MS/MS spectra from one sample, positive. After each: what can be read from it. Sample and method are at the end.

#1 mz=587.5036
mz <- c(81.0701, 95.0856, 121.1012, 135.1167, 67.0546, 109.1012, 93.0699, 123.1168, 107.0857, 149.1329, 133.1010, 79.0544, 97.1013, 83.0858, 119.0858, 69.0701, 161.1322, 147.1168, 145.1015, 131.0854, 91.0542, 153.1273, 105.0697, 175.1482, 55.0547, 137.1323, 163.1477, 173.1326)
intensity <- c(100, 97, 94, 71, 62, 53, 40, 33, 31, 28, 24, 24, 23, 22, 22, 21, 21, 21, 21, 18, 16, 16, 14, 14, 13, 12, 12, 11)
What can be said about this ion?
Composition C38H67O4+; not identified further. Estimated probability 0.99. RT = 4.5 min

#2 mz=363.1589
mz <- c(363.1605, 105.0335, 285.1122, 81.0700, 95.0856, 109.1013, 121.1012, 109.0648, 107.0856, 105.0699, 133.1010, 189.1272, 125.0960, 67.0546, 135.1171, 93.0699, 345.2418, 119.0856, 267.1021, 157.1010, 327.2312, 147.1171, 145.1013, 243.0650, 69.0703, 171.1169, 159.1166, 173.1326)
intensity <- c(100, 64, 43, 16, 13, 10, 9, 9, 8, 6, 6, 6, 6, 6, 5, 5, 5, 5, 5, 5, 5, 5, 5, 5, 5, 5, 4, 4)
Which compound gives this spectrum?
Composition C23H23O4+; not identified further. Estimated probability 0.99. RT = 4.6 min

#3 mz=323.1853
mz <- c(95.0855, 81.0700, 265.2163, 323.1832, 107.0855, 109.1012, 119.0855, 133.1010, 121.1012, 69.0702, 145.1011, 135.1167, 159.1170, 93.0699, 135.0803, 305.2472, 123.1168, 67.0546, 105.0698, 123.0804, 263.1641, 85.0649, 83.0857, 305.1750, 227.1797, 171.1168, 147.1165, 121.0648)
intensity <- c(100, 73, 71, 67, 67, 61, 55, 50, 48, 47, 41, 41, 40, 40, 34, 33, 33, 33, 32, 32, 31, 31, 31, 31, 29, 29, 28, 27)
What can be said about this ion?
Composition C18H27O5+; not identified further. Estimated probability 0.91. RT = 4.6 min

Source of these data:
Source given for the study: environmental samples
Acquired on: Q Exactive
Method: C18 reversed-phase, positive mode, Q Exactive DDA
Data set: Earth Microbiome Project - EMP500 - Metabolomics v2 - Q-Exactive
